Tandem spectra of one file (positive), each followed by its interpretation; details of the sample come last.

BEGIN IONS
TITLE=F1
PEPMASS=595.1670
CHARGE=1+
69.0020 5
71.1046 6
85.0292 8 C4H5O2+
115.8907 7
167.0708 13 C9H11O3+
301.0709 100 C16H13O6+
305.2163 8
317.0660 25 C16H13O7+
499.0409 8
END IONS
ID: The ion is C27H31O15+. (p = 0.96). RT = 321 s

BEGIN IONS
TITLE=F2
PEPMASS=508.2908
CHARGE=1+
57.0708 3
71.0500 6 C4H7O+
71.0863 2
85.0291 13 C4H5O2+
95.0862 3
109.1017 3
129.0547 6 C6H9O3+
134.0602 100 C8H8NO+
136.0758 35 C8H10NO+
162.0552 19 C9H8NO2+
180.0657 15 C9H10NO3+
183.1747 6 C12H23O+
280.1182 22 C14H18NO5+
308.1129 3
318.2429 23 C20H32NO2+
326.1239 2
344.2223 29 C21H30NO3+
344.2614 2
362.2330 11 C21H32NO4+
END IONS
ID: Ion C27H42NO8+, likely [M+H]+ of C27H41NO8; structure open. (p = 0.93). RT = 463 s.
Candidates for C27H41NO8 [M+H]+, with the chance of each: CCCCCCCCCCCC(=O)NC(=Cc1ccc(OC2OC(C)C(O)C(O)C2O)cc1)C(=O)O (in silico), p=19%; none of these, p=81%

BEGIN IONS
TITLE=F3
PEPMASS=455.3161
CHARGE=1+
95.0860 12 C7H11+
135.0802 8 C9H11O+
149.1329 9 C11H17+
151.0755 12 C9H11O2+
163.1483 11 C12H19+
175.1482 17 C13H19+
177.0547 100 C10H9O3+
177.1643 14 C13H21+
187.1480 27 C14H19+
189.1269 14 C13H17O+
189.1638 27 C14H21+
191.1795 22 C14H23+
201.1633 11 C15H21+
203.1431 8 C14H19O+
203.1796 29 C15H23+
205.1222 9 C13H17O2+
219.1382 32 C14H19O2+
391.2997 26 C28H39O+ (loss of CH2O2 + H2O)
409.3106 72 C28H41O2+ (loss of CH2O2)
411.3271 14 C28H43O2+ (loss of CO2)
437.3029 13
455.3150 80 C29H43O4+ precursor
END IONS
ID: The ion is C29H43O4+. (p = 0.95). RT = 408 s

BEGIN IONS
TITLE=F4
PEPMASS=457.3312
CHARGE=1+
95.0860 18 C7H11+
121.1013 18 C9H13+
149.1327 29 C11H17+
161.1328 18 C12H17+
163.1482 33 C12H19+
175.1481 22 C13H19+
177.1638 38 C13H21+
187.1482 63 C14H19+
189.1638 48 C14H21+
191.1430 16 C13H19O+
191.1794 16 C14H23+
201.1641 31 C15H21+
203.1795 100 C15H23+
205.1590 30 C14H21O+
235.1694 16
247.1698 15
375.3048 14 C28H39+ (loss of CH6O4)
393.3152 40 C28H41O+ (loss of CH2O2 + H2O)
411.3258 52 C28H43O2+ (loss of CH2O2)
421.3112 14 C29H41O2+ (loss of 2 H2O)
439.3221 22 C29H43O3+ (loss of H2O)
457.3311 58 C29H45O4+ precursor
END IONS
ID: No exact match. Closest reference: Maslinic acid, CC1(C)CCC2(C(=O)O)CCC3(C)C(=CCC4C5(C)CC(O)C(O)C(C)(C)C5CCC43C)C2C1 ([M+H]+ 473.3625), shifted by -16.0313 (-CH4). So [M+H]+ of C29H44O4. The link is tentative. RT = 405 s

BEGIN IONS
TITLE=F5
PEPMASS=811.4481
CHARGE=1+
85.0290 40 C4H5O2+
129.0548 21 C6H9O3+
141.0182 19 C6H5O4+
173.1327 16 C13H17+
177.1639 18 C13H21+
187.1482 44 C14H19+
189.1638 19 C14H21+
201.1639 43 C15H21+
203.1797 24 C15H23+
219.1743 36 C15H23O+
235.1696 15 C15H23O2+
247.1698 22 C16H23O2+
261.1855 16 C17H25O2+
305.0871 16 C12H17O9+
327.2322 16 C22H31O2+
389.3202 17 C29H41+
407.3311 57 C29H43O+
423.3256 20 C29H43O2+
425.3416 22 C29H45O2+
435.3263 71 C30H43O2+
453.3366 100 C30H45O3+
471.3475 87 C30H47O4+
END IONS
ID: Ion C42H67O15+, likely [M+H]+ of C42H66O15; structure open. Likely class: Prenol lipids. (p = 0.99). RT = 330 s

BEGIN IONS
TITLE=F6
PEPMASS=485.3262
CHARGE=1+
135.1169 9 C10H15+
149.1327 9 C11H17+
159.1168 9 C12H15+
163.1480 13 C12H19+
173.1328 15 C13H17+
175.1483 18 C13H19+
177.1639 16 C13H21+
187.1482 29 C14H19+
189.1277 9 C13H17O+
189.1639 42 C14H21+
191.1433 13 C13H19O+
201.1641 17 C15H21+
203.1796 54 C15H23+
219.1380 9 C14H19O2+
233.1536 14 C15H21O2+
235.1331 15 C14H19O3+
393.3162 20 C28H41O+ (loss of C2H4O4)
395.3312 27 C28H43O+ (loss of C2H2O4)
421.3100 25 C29H41O2+ (loss of CH2O2 + H2O)
439.3209 100 C29H43O3+ (loss of CH2O2)
467.3159 14 C30H43O4+ (loss of H2O)
485.3269 14 C30H45O5+ precursor
END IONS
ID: The ion is C30H45O5+. (p = 1.00). RT = 336 s

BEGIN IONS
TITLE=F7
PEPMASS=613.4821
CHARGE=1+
67.0549 9 C5H7+
81.0705 17 C6H9+
93.0705 7 C7H9+
95.0860 17 C7H11+
109.1016 14 C8H13+
121.1015 10 C9H13+
123.1171 9 C9H15+
133.1013 8 C10H13+
135.1171 12 C10H15+
147.1169 10 C11H15+
149.1325 8 C11H17+
159.1168 7 C12H15+
161.1325 8 C12H17+
173.1326 7 C13H17+
259.2057 11 C18H27O+
261.2213 16 C18H29O+
333.2416 8 C21H33O3+
335.2582 26 C21H35O3+
337.2735 15 C21H37O3+
521.4370 8 C36H57O2+ (loss of C3H8O3)
595.4727 12 C39H63O4+ (loss of H2O)
613.4832 100 C39H65O5+ precursor
END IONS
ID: Ion C39H65O5+, likely [M+H]+ of C39H64O5; structure open. Likely class: Glycerolipids. (p = 0.98). RT = 457 s

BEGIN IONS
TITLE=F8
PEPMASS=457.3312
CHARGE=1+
95.0861 19 C7H11+
119.0858 14 C9H11+
121.1015 19 C9H13+
149.1327 31 C11H17+
161.1326 17 C12H17+
163.1483 33 C12H19+
175.1483 25 C13H19+
177.1640 40 C13H21+
187.1483 60 C14H19+
189.1640 55 C14H21+
191.1433 16 C13H19O+
201.1639 36 C15H21+
203.1796 100 C15H23+
205.1589 34 C14H21O+
235.1693 18
247.1694 17
375.3046 14 C28H39+ (loss of CH6O4)
393.3154 40 C28H41O+ (loss of CH2O2 + H2O)
411.3260 54 C28H43O2+ (loss of CH2O2)
421.3100 17 C29H41O2+ (loss of 2 H2O)
439.3213 20
457.3318 51 C29H45O4+ precursor
END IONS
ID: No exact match. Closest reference: Maslinic acid, CC1(C)CCC2(C(=O)O)CCC3(C)C(=CCC4C5(C)CC(O)C(O)C(C)(C)C5CCC43C)C2C1 ([M+H]+ 473.3625), shifted by -16.0313 (-CH4). Likely C29H44O4, observed as [M+H]+. The link is tentative. RT = 341 s

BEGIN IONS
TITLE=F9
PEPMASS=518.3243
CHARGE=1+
86.0971 7 C5H12N+
104.1074 80 C5H14NO+
184.0735 100 C5H15NO4P+
500.3137 10 C26H47NO6P+ (loss of H2O)
518.3246 31 C26H49NO7P+ precursor
END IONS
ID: lysophosphatidylcholine; LPC 18:3; C26H48NO7P; [M+H]+. RT = 456 s

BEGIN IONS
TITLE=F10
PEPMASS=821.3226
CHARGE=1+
138.0914 2
166.0864 8 C9H12NO2+
204.0657 100 C11H10NO3+
309.1235 3
313.1182 4
325.1184 39 C18H17N2O4+
327.1339 6 C18H19N2O4+
339.1335 3
343.1288 5 C18H19N2O5+
357.1447 25 C19H21N2O5+
369.1439 3
465.1870 3
508.2113 2
END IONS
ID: The ion is C41H49N4O14+. Likely class: Tetrapyrroles and derivatives. (p = 0.98). RT = 302 s

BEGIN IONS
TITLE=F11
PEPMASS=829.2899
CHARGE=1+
89.8617 2
161.0956 3 C11H13O+
177.0545 3 C10H9O3+
205.0471 9 C9H10NaO4+
249.0747 6 C11H14NaO5+
270.7607 2
380.4689 2
381.1164 17 C16H22NaO9+
393.1176 4
395.1317 14 C17H24NaO9+
402.0670 3
411.1216 3
436.2352 2
440.1457 11
564.8852 3
640.6715 3
667.2372 42 C33H40NaO13+
721.1938 2 C31H38NaO18+
829.2891 100 C39H50NaO18+ precursor
END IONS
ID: Ion C39H50NaO18+, likely [M+Na]+ of C39H50O18; structure open. Likely class: Lignan glycosides. (p = 0.96). RT = 298 s.
Candidates for C39H50O18 [M+Na]+, with the chance of each: COc1cc(C2OCC3C(c4cc(OC)c(OC(CO)C(O)c5cc(OC)c(OC6OC(CO)C(O)C(O)C6O)c(OC)c5)c(OC)c4)OCC23)cc(OC)c1O, p=29%; COc1cc(C(O)C(CO)Oc2c(OC)cc(C3OCC4C(c5cc(OC)c(OC6OC(CO)C(O)C(O)C6O)c(OC)c5)OCC34)cc2OC)cc(OC)c1O, p=7%; COc1cc(C2OCC3C(c4cc(OC)c(OC(CO)C(O)c5ccc(OC)c(OC6OC(CO)C(O)C(O)C6O)c5OC)c(OC)c4)OCC23)cc(OC)c1O (in silico), p=3%; none of these, p=61%

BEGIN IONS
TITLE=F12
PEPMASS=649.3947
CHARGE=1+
71.0498 17 C4H7O+
85.0290 42 C4H5O2+
111.0444 13 C6H7O2+
129.0548 21 C6H9O3+
177.1637 15 C13H21+
187.1483 24 C14H19+
189.1641 12 C14H21+
201.1641 10 C15H21+
203.1796 21 C15H23+
205.1589 17 C14H21O+
223.1698 8 C14H23O2+
235.1687 10 C15H23O2+
247.1695 13 C16H23O2+
375.3042 8 C28H39+
393.3148 33 C28H41O+
395.3324 13 C28H43O+
411.3257 33 C28H43O2+
413.3412 9 C28H45O2+
421.3109 19 C29H41O2+
439.3208 34 C29H43O3+
457.3313 100 C29H45O4+
631.3842 12 C36H55O9+ (loss of H2O)
END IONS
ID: Ion C36H57O10+, likely [M+H]+ of C36H56O10; structure open. (p = 0.98). RT = 342 s

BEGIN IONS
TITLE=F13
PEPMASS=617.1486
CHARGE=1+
185.0427 3
317.0847 100 C11H18NaO9+
322.0443 4
323.0533 15 C16H12NaO6+
617.1484 97 C27H30NaO15+ precursor
END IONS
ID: Ion C27H30NaO15+, likely [M+Na]+ of C27H30O15; structure open. Likely class: Flavonoids. (p = 0.98). RT = 319 s.
Candidates for C27H30O15 [M+Na]+, with the chance of each: COc1cc(O)c2c(=O)c(OC3OCC(OC4OC(CO)C(O)C(O)C4O)C(O)C3O)c(-c3ccc(O)cc3)oc2c1, p=26%; Nervilifordin a, COc1cc(O)c2c(=O)c(OC3OC(CO)C(OC4OCC(O)C(O)C4O)C(O)C3O)c(-c3ccc(O)cc3)oc2c1, p=5%; COc1ccc(-c2oc3cc(O)cc(O)c3c(=O)c2OC2OC(CO)C(O)C(O)C2OC2OCC(O)C(O)C2O)cc1, p=5%; COc1cc(O)c2c(=O)c(OC3OC(CO)C(O)C(O)C3OC3OCC(O)(CO)C3O)c(-c3ccc(O)cc3)oc2c1, p=4%; none of these, p=60%

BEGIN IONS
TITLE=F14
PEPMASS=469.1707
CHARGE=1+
71.0499 11 C4H7O+
83.0498 3
85.0290 18 C4H5O2+
111.0445 4
129.0548 7 C6H9O3+
145.0285 6 C9H5O2+
177.0547 100 C10H9O3+
END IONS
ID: The ion is C22H29O11+. (p = 0.98). RT = 407 s

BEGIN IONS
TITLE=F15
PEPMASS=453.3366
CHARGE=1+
95.0862 17 C7H11+
109.1016 18 C8H13+
119.0860 16 C9H11+
159.1171 16 C12H15+
161.1328 22 C12H17+
163.1479 17 C12H19+
175.1483 20 C13H19+
177.1642 23 C13H21+
187.1481 37 C14H19+
189.1640 35 C14H21+
191.1430 16 C13H19O+
201.1640 48 C15H21+
203.1795 50 C15H23+
205.1586 23 C14H21O+
215.1794 18 C16H23+
217.1591 18 C15H21O+
219.1745 18 C15H23O+
231.1747 18 C16H23O+
261.1845 14 C17H25O2+
407.3309 63 C29H43O+ (loss of CH2O2)
435.3273 23 C30H43O2+ (loss of H2O)
453.3367 100 C30H45O3+ precursor
END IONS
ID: The ion is C30H45O3+. Likely class: Prenol lipids. (p = 1.00). RT = 331 s

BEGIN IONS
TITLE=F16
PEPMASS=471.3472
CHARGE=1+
95.0860 30 C7H11+
109.1016 26 C8H13+
119.0860 29 C9H11+
159.1172 21 C12H15+
161.1326 24 C12H17+
163.1477 21 C12H19+
173.1326 21 C13H17+
175.1483 31 C13H19+
177.1637 28 C13H21+
187.1480 40 C14H19+
189.1640 51 C14H21+
191.1792 20 C14H23+
201.1639 100 C15H21+
203.1798 41 C15H23+
219.1744 81 C15H23O+
247.1701 29 C16H23O2+
327.2323 23 C22H31O2+
407.3309 62 C29H43O+ (loss of CH2O2 + H2O)
425.3417 28 C29H45O2+ (loss of CH2O2)
435.3261 44 C30H43O2+ (loss of 2 H2O)
453.3362 55 C30H45O3+ (loss of H2O)
471.3487 26 C30H47O4+ precursor
END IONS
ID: The ion is C30H47O4+. Likely class: Prenol lipids. (p = 1.00). RT = 331 s

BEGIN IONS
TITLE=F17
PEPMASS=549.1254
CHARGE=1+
69.0342 11 C4H5O+
85.0290 13 C4H5O2+
87.0083 2
97.0289 10 C5H5O2+
99.0447 7 C5H7O2+
105.0186 3
109.0288 3
127.0393 56 C6H7O3+
145.0496 21 C6H9O4+
231.0505 3
301.0708 100 C16H13O6+
END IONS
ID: Ion C25H25O14+, likely [M+H]+ of C25H24O14; structure open. Likely class: Flavonoids. (p = 0.97). RT = 351 s.
Candidates for C25H24O14 [M+H]+, with the chance of each: COc1cc(O)c2c(=O)c(OC3OC(COC(=O)CC(=O)O)C(O)C(O)C3O)c(-c3ccc(O)cc3)oc2c1 (in silico), p=12%; none of these, p=88%

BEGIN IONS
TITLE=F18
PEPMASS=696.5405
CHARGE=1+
121.1014 3
233.2271 3
245.2266 6 C18H29+
250.2532 6 C17H32N+
262.2530 100 C18H32N+
272.2583 7 C16H34NO2+
280.2635 7 C18H34NO+
504.4766 5 C33H62NO2+
516.4781 38 C34H62NO2+
518.4940 9 C34H64NO2+
534.4888 8 C34H64NO3+
696.5424 16 C40H74NO8+ precursor
END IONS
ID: Ion C40H74NO8+, likely [M+H]+ of C40H73NO8; structure open. Likely class: Sphingolipids. (p = 0.97). RT = 447 s

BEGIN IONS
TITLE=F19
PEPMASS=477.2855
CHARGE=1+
81.0344 11 C5H5O+
83.0862 10 C6H11+
95.0861 11 C7H11+
97.1014 10 C7H13+
109.1015 11 C8H13+
125.0962 19 C8H13O+
147.1167 10 C11H15+
151.0755 11 C9H11O2+
167.0698 27 C9H11O3+
189.1125 26 C9H17O4+
193.1221 31 C12H17O2+
233.1547 12 C15H21O2+
267.1595 25 C15H23O4+
273.1483 18 C17H21O3+
349.2161 17 C24H29O2+
357.2414 18 C23H33O3+
367.2259 50 C24H31O3+
385.2375 100 C24H33O4+ (loss of C3H8O3)
403.2466 28
433.2594 11 C25H37O6+ (loss of C2H4O)
459.2747 83 C27H39O6+ (loss of H2O)
477.2847 62 C27H41O7+ precursor
END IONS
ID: The ion is C27H41O7+. (p = 0.99). RT = 355 s

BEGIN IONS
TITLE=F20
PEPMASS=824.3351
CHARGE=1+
93.0340 4 C6H5O+
121.0651 3
149.0598 10 C9H9O2+
153.0912 4 C9H13O2+
167.0701 11 C9H11O3+
177.0548 16 C10H9O3+
181.0500 21 C9H9O4+
181.0860 17 C10H13O3+
191.0704 46 C11H11O3+
193.0861 3
195.0654 4
209.0810 100 C11H13O4+
219.1017 4
233.0812 3
235.0958 4
263.0919 18 C14H15O5+
267.1017 2
325.1082 3
357.1330 5 C20H21O6+
385.1272 10 C21H21O7+
399.1408 3
417.1549 18 C22H25O8+
END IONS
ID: Ion C39H54NO18+, likely [M+NH4]+ of C39H50O18; structure open. Likely class: Lignan glycosides. (p = 0.98). RT = 298 s.
Candidates for C39H50O18 [M+NH4]+, with the chance of each: COc1cc(C2OCC3C(c4cc(OC)c(OC(CO)C(O)c5cc(OC)c(OC6OC(CO)C(O)C(O)C6O)c(OC)c5)c(OC)c4)OCC23)cc(OC)c1O, p=9%; COc1cc(C(O)C(CO)Oc2c(OC)cc(C3OCC4C(c5cc(OC)c(OC6OC(CO)C(O)C(O)C6O)c(OC)c5)OCC34)cc2OC)cc(OC)c1O, p=7%; none of these, p=84%

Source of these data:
Organism: Celosia argentea
Acquired on: Orbitrap Fusion
Sample: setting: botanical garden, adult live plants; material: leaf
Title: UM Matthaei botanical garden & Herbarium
